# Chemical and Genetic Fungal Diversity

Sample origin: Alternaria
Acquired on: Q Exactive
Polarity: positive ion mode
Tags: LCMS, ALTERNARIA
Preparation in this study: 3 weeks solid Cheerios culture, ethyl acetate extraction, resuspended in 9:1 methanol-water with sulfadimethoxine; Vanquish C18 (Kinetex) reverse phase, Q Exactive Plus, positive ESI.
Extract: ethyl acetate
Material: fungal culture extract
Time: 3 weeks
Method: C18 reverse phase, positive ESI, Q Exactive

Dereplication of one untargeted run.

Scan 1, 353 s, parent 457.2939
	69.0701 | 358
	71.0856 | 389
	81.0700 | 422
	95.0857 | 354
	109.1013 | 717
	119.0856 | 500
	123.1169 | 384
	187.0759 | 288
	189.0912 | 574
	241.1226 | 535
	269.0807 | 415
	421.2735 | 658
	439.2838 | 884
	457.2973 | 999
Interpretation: Composition C28H41O5+; not identified further. (p = 0.98)

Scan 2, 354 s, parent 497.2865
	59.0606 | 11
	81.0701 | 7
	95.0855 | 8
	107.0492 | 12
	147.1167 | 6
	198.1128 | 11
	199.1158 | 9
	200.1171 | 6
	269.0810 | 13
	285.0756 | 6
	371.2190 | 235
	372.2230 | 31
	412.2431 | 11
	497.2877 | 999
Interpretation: Likely formula C28H42O6 ([M+Na]+, ion C28H42NaO6+). (p = 0.94)

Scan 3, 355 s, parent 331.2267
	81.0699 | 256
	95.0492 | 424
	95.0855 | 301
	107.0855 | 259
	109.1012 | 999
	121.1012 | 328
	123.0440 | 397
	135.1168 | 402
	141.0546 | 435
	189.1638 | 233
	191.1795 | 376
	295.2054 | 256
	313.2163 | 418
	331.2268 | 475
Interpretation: Composition C21H31O3+; not identified further. (p = 1.00)

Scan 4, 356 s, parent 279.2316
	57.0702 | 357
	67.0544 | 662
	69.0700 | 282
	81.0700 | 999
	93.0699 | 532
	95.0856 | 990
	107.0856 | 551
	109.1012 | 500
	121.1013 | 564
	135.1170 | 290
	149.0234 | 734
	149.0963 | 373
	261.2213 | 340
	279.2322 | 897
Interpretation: Composition C18H31O2+; not identified further. (p = 1.00)

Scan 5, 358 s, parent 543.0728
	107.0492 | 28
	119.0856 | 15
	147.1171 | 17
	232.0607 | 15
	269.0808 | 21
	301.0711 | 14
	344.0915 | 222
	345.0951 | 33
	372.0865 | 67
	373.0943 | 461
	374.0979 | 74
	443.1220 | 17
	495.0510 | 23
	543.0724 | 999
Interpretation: Not annotated.

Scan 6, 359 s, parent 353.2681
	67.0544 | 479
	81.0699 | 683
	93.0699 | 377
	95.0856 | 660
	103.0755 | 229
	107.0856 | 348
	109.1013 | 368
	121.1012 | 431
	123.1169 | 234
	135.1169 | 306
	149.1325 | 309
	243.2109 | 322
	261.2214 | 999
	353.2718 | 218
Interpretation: Fragment formulas: 261.2214 C18H29O+, 121.1012 C9H13+, 95.0856 C7H11+, 93.0699 C7H9+, 81.0699 C6H9+, 67.0544 C5H7+. Lipid MG 18:3 (C21H36O4, [M+H]+); chains and positions are not fixed. (p = 0.93)

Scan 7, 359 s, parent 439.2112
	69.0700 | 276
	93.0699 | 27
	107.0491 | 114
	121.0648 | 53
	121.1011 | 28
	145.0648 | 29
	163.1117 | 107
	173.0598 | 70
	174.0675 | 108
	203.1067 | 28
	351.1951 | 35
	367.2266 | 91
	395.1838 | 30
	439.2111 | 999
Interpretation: Fragments: 367.2266 C24H31O3+, 163.1117 C11H15O+, 107.0491 C7H7O+, 69.0700 C5H9+. Composition C26H31O6+; not identified further. (p = 0.97)

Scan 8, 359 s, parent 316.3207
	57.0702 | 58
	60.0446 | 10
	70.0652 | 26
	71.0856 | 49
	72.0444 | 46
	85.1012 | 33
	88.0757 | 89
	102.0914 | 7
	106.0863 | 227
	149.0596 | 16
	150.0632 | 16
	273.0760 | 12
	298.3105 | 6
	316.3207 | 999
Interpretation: Peaks explained: 85.1012 C6H13+, 71.0856 C5H11+, 57.0702 C4H9+. Composition C19H42NO2+; not identified further. (p = 1.00)

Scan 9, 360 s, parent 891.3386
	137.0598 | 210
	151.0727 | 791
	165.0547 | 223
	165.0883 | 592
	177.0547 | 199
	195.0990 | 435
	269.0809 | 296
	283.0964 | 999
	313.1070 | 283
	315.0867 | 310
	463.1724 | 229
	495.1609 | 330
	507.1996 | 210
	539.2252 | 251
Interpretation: Not annotated.

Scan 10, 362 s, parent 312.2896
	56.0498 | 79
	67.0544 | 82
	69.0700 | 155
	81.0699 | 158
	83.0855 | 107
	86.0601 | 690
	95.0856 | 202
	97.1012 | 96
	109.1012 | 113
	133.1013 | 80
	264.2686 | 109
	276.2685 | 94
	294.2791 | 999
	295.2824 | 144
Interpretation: Assigned ions: 294.2791 C19H36NO+, 109.1012 C8H13+, 95.0856 C7H11+, 86.0601 C4H8NO+, 81.0699 C6H9+, 69.0700 C5H9+. Composition C19H38NO2+; not identified further. (p = 1.00)

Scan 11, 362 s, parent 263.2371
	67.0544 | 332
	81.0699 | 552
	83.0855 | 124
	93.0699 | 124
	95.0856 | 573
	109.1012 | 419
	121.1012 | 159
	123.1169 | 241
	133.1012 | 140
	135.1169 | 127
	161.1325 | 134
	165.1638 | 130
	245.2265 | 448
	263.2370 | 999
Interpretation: Composition C18H31O+; not identified further. Likely class: Fatty Acyls. (p = 1.00)

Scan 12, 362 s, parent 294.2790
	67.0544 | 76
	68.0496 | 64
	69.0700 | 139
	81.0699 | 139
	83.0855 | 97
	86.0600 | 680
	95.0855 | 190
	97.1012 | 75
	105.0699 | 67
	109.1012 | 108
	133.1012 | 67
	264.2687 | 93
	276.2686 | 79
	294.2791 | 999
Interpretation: Composition C19H36NO+; not identified further. (p = 0.99) Co-elutes with 10, which gives this ion as a fragment: possibly formed in the source.

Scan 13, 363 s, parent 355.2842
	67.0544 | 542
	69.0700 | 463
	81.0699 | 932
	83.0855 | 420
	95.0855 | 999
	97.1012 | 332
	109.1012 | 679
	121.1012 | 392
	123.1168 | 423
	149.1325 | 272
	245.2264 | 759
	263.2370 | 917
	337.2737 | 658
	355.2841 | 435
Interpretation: Peaks explained: 263.2370 C18H31O+, 245.2264 C18H29+, 95.0855 C7H11+, 81.0699 C6H9+. Composition C21H39O4+; not identified further. (p = 1.00)

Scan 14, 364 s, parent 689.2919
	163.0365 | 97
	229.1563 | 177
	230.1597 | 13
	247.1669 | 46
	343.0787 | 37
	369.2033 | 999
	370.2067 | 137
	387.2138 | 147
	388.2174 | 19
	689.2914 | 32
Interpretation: Unassigned.

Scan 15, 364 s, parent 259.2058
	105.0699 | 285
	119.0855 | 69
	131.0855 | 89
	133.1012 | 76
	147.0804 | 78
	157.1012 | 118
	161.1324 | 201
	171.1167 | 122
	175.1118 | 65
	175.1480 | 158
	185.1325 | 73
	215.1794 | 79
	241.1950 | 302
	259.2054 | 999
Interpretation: Composition C18H27O+; not identified further. Likely class: Fatty Acyls. (p = 1.00)

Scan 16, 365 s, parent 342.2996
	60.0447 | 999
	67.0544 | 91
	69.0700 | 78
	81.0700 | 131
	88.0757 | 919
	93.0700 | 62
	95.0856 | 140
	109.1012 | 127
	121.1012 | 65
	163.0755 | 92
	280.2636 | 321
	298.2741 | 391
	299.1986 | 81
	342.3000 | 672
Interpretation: Tentative composition C20H40NO3+. (p = 0.81)

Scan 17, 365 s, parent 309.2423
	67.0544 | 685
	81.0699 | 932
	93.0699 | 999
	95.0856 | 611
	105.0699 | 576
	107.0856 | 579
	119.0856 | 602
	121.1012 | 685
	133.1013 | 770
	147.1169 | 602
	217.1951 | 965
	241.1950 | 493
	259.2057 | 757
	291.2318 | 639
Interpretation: Composition C19H33O3+; not identified further. (p = 1.00)

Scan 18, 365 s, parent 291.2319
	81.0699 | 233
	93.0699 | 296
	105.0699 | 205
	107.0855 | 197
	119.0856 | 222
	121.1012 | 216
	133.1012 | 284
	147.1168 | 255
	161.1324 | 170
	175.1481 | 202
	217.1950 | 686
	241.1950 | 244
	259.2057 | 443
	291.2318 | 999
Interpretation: Fragment formulas: 259.2057 C18H27O+, 217.1950 C16H25+. Composition C19H31O2+; not identified further. (p = 1.00)

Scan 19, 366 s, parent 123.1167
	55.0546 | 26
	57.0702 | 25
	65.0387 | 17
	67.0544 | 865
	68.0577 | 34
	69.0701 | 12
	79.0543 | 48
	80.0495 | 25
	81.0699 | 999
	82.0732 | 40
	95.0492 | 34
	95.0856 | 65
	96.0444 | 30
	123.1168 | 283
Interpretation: Composition C9H15+; not identified further. (p = 1.00) Co-elutes with 13, which gives this ion as a fragment: possibly formed in the source.

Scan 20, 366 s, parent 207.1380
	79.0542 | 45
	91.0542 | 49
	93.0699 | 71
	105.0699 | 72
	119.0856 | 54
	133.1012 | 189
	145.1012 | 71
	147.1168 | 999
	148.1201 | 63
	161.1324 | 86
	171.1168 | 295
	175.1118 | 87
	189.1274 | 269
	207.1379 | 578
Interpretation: Assigned ions: 189.1274 C13H17O+, 171.1168 C13H15+, 147.1168 C11H15+. Composition C13H19O2+; not identified further. (p = 1.00)

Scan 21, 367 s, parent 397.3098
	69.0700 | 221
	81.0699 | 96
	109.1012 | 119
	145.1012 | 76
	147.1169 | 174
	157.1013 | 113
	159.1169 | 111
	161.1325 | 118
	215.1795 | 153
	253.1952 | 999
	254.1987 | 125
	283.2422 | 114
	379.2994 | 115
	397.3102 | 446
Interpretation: Composition C27H41O2+; not identified further. (p = 1.00)

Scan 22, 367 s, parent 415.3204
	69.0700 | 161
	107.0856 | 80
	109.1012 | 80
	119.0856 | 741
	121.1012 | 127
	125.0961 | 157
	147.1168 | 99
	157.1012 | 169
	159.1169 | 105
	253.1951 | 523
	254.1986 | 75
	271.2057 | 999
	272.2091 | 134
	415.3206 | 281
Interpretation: Main product ions: 271.2057 C19H27O+, 119.0856 C9H11+. Level 3: C27H42O3 | [M+H]+ | diosgenin or isomer | CC1CCC2(OC1)OC1CC3C4CC=C5CC(O)CCC5(C)C4CCC3(C)C1C2C

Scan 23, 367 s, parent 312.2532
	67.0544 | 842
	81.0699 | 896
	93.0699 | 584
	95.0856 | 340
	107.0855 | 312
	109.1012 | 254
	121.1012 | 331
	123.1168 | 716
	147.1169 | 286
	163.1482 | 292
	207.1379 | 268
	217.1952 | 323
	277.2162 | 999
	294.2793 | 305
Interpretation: Composition C18H34NO3+; not identified further. (p = 0.98)

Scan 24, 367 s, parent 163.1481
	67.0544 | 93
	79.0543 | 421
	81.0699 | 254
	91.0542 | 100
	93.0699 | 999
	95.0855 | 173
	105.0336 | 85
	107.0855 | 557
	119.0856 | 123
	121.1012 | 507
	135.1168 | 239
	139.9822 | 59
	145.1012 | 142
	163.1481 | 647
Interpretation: Composition C12H19+; not identified further. (p = 1.00)

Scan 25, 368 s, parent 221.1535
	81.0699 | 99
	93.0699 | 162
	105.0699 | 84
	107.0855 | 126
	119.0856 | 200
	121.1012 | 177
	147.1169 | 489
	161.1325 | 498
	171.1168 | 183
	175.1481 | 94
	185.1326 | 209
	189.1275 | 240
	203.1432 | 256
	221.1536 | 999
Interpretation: Composition C14H21O2+; not identified further. (p = 1.00)

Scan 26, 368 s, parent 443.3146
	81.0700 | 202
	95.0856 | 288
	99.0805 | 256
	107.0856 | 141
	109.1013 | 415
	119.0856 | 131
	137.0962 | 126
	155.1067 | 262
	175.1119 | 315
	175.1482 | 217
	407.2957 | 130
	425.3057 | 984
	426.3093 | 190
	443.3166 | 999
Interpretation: Composition C28H43O4+; not identified further. (p = 1.00)

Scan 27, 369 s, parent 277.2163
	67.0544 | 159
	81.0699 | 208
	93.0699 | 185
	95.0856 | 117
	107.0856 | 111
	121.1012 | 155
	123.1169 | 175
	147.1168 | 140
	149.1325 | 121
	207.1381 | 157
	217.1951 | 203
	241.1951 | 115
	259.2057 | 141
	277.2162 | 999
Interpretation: Composition C18H29O2+; not identified further. Possibly formed in the source. (p = 1.00)

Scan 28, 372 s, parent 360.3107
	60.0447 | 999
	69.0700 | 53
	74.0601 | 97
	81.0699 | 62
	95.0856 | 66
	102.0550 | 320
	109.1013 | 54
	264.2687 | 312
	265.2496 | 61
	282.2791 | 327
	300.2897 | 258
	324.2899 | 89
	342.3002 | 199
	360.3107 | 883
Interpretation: Neutral losses: H2O (water) to 342.3002. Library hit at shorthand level: Cer 20:0;O3 | C20H41NO4 | [M+H]+.

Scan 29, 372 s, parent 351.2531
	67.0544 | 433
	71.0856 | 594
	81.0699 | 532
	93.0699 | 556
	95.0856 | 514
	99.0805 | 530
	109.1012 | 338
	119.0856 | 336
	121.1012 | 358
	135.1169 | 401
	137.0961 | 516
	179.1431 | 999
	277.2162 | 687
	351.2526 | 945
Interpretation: Composition C21H35O4+; not identified further. (p = 1.00)

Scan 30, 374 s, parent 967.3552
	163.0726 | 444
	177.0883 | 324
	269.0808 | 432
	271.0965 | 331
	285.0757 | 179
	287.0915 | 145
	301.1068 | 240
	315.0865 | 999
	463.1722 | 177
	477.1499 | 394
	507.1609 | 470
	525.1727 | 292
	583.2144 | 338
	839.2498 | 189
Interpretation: Unassigned.

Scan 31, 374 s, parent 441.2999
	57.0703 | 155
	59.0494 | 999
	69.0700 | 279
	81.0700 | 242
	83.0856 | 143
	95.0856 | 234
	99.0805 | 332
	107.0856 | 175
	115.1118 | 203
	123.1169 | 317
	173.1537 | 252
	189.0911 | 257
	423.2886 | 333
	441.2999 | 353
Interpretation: Composition C28H41O4+; not identified further. (p = 0.93)

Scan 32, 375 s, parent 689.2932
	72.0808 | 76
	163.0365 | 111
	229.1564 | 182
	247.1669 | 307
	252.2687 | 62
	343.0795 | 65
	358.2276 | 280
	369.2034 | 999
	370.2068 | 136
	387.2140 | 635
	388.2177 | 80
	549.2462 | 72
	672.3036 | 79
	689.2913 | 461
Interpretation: No annotation.

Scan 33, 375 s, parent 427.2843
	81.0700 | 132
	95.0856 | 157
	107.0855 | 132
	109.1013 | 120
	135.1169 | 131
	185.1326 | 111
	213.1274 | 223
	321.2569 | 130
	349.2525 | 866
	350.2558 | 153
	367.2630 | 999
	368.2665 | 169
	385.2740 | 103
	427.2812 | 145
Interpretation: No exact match. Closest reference: 1-Naphthalenepentanoic acid, decahydro-5-(methoxycarbonyl)-beta,5,8a-trimethyl-2-methylene-, C=C1CCC2C(C)(C(=O)OC)CCCC2(C)C1CCC(C)CC(=O)O ([M+H]+ 351.2530), shifted by +76.0313 (+C6H4). So [M+H]+ of C27H38O4. The scaffold is a hypothesis.
